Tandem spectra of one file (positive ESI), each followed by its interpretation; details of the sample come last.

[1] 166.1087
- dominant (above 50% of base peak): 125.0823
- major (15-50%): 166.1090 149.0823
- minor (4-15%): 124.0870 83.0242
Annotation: Composition C7H12N5+; not identified further. (p = 1.00). RT = 12.9 min.
Annotated peaks: 166.1090 C7H12N5+ precursor; 149.0823 C7H9N4+ (loss of NH3); 125.0823 C5H9N4+ (loss of C2H3N); 124.0870 C6H10N3+ (loss of CH2N2)

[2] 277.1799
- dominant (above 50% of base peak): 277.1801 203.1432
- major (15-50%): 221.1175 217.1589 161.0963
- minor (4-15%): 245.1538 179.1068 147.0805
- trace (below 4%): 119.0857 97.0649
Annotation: Composition C17H25O3+; not identified further. (p = 1.00). RT = 10.5 min.
Annotated peaks: 277.1801 C17H25O3+ precursor; 245.1538 C16H21O2+ (loss of CH4O); 221.1175 C13H17O3+ (loss of C4H8); 217.1589 C15H21O+ (loss of C2H4O2); 203.1432 C14H19O+ (loss of C3H6O2); 179.1068 C11H15O2+ (loss of C6H10O); 161.0963 C11H13O+ (loss of C6H12O2); 147.0805 C10H11O+ (loss of C7H14O2); 119.0857 C9H11+ (loss of C8H14O3); 97.0649 C6H9O+ (loss of C11H16O2)

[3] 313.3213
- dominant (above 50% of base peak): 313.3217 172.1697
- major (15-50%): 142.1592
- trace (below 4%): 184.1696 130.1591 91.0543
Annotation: C19H41N2O+; most likely C19H40N2O as [M+H]+. No structure assigned. Likely class: Carboxylic acids and derivatives. (p = 1.00). RT = 10.5 min.
Structure candidates for C19H40N2O [M+H]+, most likely first: CCCCCCCCNCCC(=O)NCCCCCCCC (in silico) (10%); none of these (90%)
Annotated peaks: 313.3217 C19H41N2O+ precursor; 172.1697 C10H22NO+ (loss of C9H19N); 142.1592 C9H20N+ (loss of C10H21NO); 91.0543 C7H7+

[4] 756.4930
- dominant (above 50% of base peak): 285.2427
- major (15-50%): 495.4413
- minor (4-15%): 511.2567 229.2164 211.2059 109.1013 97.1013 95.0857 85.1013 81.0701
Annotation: Fragments are those of a sulfoquinovosyldiacylglycerol. Mass fits SQDG 14:0_14:0, C37H70O12S, as [M+NH4]+. RT = 13.1 min.
Annotated peaks: 511.2567 C23H43O10S+; 495.4413 C31H59O4+; 285.2427 C17H33O3+; 229.2164 C14H29O2+; 211.2059 C14H27O+; 109.1013 C8H13+; 97.1013 C7H13+; 95.0857 C7H11+; 85.1013 C6H13+; 81.0701 C6H9+

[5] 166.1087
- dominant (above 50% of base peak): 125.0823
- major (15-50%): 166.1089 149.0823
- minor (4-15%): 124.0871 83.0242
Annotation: Composition C7H12N5+; not identified further. (p = 1.00). RT = 12.7 min.
Annotated peaks: 166.1089 C7H12N5+ precursor; 149.0823 C7H9N4+ (loss of NH3); 125.0823 C5H9N4+ (loss of C2H3N); 124.0871 C6H10N3+ (loss of CH2N2)

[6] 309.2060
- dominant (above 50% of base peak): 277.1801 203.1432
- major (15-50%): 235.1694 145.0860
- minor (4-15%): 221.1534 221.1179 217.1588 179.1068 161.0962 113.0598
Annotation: Composition C18H29O4+; not identified further. (p = 0.97). RT = 10.5 min.
Annotated peaks: 277.1801 C17H25O3+ (loss of CH4O); 235.1694 C15H23O2+ (loss of C3H6O2); 221.1534 C14H21O2+ (loss of C4H8O2); 221.1179 C13H17O3+ (loss of C5H12O); 217.1588 C15H21O+ (loss of C3H8O3); 203.1432 C14H19O+ (loss of C4H10O3); 179.1068 C11H15O2+ (loss of C7H14O2); 161.0962 C11H13O+ (loss of C7H16O3); 145.0860 C7H13O3+ (loss of C11H16O); 113.0598 C6H9O2+ (loss of C12H20O2)

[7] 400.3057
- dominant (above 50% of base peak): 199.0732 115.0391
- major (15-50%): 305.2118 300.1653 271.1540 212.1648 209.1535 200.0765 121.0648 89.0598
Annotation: Composition C22H42NO5+; not identified further. (p = 0.92). RT = 10.4 min.
Annotated peaks: 305.2118 C19H29O3+ (loss of C3H13NO2); 271.1540 C14H23O5+ (loss of C8H19N); 212.1648 C12H22NO2+ (loss of C10H20O3); 209.1535 C13H21O2+ (loss of C9H21NO3); 121.0648 C8H9O+; 115.0391 C5H7O3+

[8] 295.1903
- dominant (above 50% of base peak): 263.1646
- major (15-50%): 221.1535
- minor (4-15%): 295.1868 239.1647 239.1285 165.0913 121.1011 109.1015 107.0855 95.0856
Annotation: C17H27O4+; most likely C17H26O4 as [M+H]+. No structure assigned. (p = 0.89). RT = 10.4 min.
Annotated peaks: 263.1646 C16H23O3+ (loss of CH4O); 239.1647 C14H23O3+ (loss of C3H4O); 239.1285 C13H19O4+ (loss of C4H8); 221.1535 C14H21O2+ (loss of C3H6O2); 165.0913 C10H13O2+ (loss of C7H14O2); 121.1011 C9H13+ (loss of C8H14O4); 109.1015 C8H13+ (loss of C9H14O4); 107.0855 C8H11+ (loss of C9H16O4); 95.0856 C7H11+

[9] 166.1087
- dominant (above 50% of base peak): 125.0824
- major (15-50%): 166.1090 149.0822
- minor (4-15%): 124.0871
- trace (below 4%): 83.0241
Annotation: Composition C7H12N5+; not identified further. (p = 1.00). RT = 12.2 min.
Annotated peaks: 166.1090 C7H12N5+ precursor; 149.0822 C7H9N4+ (loss of NH3); 125.0824 C5H9N4+ (loss of C2H3N); 124.0871 C6H10N3+ (loss of CH2N2)

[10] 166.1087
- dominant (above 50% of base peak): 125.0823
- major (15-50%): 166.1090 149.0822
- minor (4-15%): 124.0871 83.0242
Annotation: Composition C7H12N5+; not identified further. (p = 1.00). RT = 12.0 min.
Annotated peaks: 166.1090 C7H12N5+ precursor; 149.0822 C7H9N4+ (loss of NH3); 125.0823 C5H9N4+ (loss of C2H3N); 124.0871 C6H10N3+ (loss of CH2N2)

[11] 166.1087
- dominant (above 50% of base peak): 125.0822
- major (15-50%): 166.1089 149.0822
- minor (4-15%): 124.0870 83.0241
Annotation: Composition C7H12N5+; not identified further. (p = 1.00). RT = 12.5 min.
Annotated peaks: 166.1089 C7H12N5+ precursor; 149.0822 C7H9N4+ (loss of NH3); 125.0822 C5H9N4+ (loss of C2H3N); 124.0870 C6H10N3+ (loss of CH2N2)

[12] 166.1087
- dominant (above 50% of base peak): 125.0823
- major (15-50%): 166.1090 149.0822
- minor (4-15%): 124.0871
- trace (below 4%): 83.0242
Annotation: Composition C7H12N5+; not identified further. (p = 1.00). RT = 12.3 min.
Annotated peaks: 166.1090 C7H12N5+ precursor; 149.0822 C7H9N4+ (loss of NH3); 125.0823 C5H9N4+ (loss of C2H3N); 124.0871 C6H10N3+ (loss of CH2N2)

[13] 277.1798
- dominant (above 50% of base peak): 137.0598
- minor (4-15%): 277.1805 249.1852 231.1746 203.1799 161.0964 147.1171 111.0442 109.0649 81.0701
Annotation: Composition C17H25O3+; not identified further. (p = 1.00). RT = 10.6 min.
Annotated peaks: 277.1805 C17H25O3+ precursor; 249.1852 C16H25O2+ (loss of CO); 231.1746 C16H23O+ (loss of CH2O2); 203.1799 C15H23+ (loss of C2H2O3); 161.0964 C11H13O+ (loss of C6H12O2); 147.1171 C11H15+ (loss of C6H10O3); 137.0598 C8H9O2+ (loss of C9H16O); 111.0442 C6H7O2+ (loss of C11H18O); 109.0649 C7H9O+ (loss of C10H16O2); 81.0701 C6H9+ (loss of C11H16O3)

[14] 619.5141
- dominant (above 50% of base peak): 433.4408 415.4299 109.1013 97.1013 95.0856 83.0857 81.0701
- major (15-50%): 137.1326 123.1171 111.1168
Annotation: C35H71O8+; most likely C35H70O8 as [M+H]+. No structure assigned. (p = 0.99). RT = 11.6 min.
Annotated peaks: 137.1326 C10H17+; 123.1171 C9H15+; 111.1168 C8H15+; 109.1013 C8H13+; 97.1013 C7H13+; 95.0856 C7H11+; 83.0857 C6H11+; 81.0701 C6H9+

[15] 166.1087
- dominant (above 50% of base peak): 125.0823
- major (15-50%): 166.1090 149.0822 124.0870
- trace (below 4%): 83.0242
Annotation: Composition C7H12N5+; not identified further. (p = 1.00). RT = 13.0 min.
Annotated peaks: 166.1090 C7H12N5+ precursor; 149.0822 C7H9N4+ (loss of NH3); 125.0823 C5H9N4+ (loss of C2H3N); 124.0870 C6H10N3+ (loss of CH2N2)

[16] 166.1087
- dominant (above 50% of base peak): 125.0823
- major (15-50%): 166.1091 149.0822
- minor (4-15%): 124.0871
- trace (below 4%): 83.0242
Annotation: Composition C7H12N5+; not identified further. (p = 1.00). RT = 12.8 min.
Annotated peaks: 166.1091 C7H12N5+ precursor; 149.0822 C7H9N4+ (loss of NH3); 125.0823 C5H9N4+ (loss of C2H3N); 124.0871 C6H10N3+ (loss of CH2N2)

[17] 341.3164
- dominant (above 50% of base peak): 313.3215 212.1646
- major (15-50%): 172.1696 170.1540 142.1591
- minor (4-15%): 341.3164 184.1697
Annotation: Composition C20H41N2O2+; not identified further. (p = 1.00). RT = 10.5 min.
Annotated peaks: 341.3164 C20H41N2O2+ precursor; 313.3215 C19H41N2O+ (loss of CO); 212.1646 C12H22NO2+ (loss of C8H19N); 184.1697 C11H22NO+ (loss of C9H19NO); 172.1696 C10H22NO+ (loss of C10H19NO); 170.1540 C10H20NO+ (loss of C10H21NO); 142.1591 C9H20N+ (loss of C11H21NO2)

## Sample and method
Source given for the study: Ocean Environmental Samples
Mass spectrometer: Q Exactive
Method: Q Exactive LC-MS
Study: 220420 PlumesBlooms EnvMetabOrbi
MassIVE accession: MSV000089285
